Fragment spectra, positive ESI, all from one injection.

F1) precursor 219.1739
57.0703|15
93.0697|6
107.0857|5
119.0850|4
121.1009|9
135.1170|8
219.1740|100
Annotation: Fragment formulas: 135.1170 C10H15+, 121.1009 C9H13+, 119.0850 C9H11+, 107.0857 C8H11+, 93.0697 C7H9+, 57.0703 C4H9+. The ion is C15H23O+. Retention 6.6 min.

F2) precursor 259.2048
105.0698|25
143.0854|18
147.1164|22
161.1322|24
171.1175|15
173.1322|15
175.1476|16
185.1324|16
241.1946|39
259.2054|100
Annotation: The ion is C18H27O+. Class: Fatty Acyls. Retention 6.6 min.

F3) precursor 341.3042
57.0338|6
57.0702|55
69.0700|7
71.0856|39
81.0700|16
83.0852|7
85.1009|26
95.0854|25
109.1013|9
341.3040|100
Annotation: The ion is C21H41O3+. Class: Glycerolipids. Possibly formed in the source. Retention 6.6 min.

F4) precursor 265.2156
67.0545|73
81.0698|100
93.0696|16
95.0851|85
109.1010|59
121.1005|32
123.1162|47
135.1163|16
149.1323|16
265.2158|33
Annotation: The ion is C17H29O2+. Class: Fatty Acyls. Retention 6.7 min.

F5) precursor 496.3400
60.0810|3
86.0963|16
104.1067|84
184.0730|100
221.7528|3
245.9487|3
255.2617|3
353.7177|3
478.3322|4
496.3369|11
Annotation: LPC 16:0, C24H50NO7P, [M+H]+; lysophosphatidylcholine by its class-specific fragments. Retention 6.6 min.

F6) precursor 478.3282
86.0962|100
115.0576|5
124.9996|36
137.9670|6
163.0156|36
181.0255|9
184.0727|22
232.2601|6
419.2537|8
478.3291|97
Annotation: Peaks explained: 163.0156 C5H8O4P+, 86.0962 C5H12N+. The ion is C24H49NO6P+. Class: Glycerophospholipids. Retention 6.6 min.

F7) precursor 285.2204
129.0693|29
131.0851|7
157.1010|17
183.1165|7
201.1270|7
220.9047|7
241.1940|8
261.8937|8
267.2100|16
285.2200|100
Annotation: Peaks explained: 267.2100 C20H27+, 157.1010 C12H13+, 129.0693 C10H9+. Best ion formula, uncertain: C20H29O+. Retention 6.6 min.

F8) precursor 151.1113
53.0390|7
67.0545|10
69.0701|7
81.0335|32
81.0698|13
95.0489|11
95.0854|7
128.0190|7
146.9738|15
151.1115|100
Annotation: The ion is C10H15O+. Retention 6.6 min.

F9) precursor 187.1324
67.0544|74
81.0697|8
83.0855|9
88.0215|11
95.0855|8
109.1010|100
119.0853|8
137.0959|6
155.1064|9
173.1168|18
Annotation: Peaks explained: 173.1168 C9H17O3+, 109.1010 C8H13+, 83.0855 C6H11+, 67.0544 C5H7+. Likely formula C10H18O3 ([M+H]+, ion C10H19O3+). Retention 6.6 min.
Candidates for C10H18O3 [M+H]+, with the chance of each: Methyl 9-oxononanoate, COC(=O)CCCCCCCC=O, p=18%; something else, p=82%

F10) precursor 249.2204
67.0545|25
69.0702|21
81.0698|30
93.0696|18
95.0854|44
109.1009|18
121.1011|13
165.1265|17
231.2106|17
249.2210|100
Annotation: The ion is C17H29O+. Retention 6.6 min.

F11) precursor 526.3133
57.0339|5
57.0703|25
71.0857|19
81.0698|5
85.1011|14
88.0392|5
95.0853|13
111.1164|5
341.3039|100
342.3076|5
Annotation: Peaks explained: 341.3039 C21H41O3+, 85.1011 C6H13+, 71.0857 C5H11+, 57.0703 C4H9+. The ion is C24H49NO9P+. Class: Glycerophospholipids. Retention 6.6 min.

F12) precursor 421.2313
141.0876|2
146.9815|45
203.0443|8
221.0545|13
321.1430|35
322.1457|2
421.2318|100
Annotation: Likely formula C18H39O7P ([M+Na]+, ion C18H39NaO7P+). Class: Organic phosphoric acids and derivatives. Retention 6.6 min.
Candidates for C18H39O7P [M+Na]+, with the chance of each: Tri(butoxyethyl)phosphate, CCCCOCCOP(=O)(OCCOCCCC)OCCOCCCC, p=17%; something else, p=83%

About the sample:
Sample origin: Mus musculus
Instrument: Q Exactive
Preparation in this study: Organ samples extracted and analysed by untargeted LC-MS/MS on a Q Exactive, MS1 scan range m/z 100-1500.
Sample metadata: sex: female; material: heart
Title: ABX 3D Mouse Plates 22-28
Accession: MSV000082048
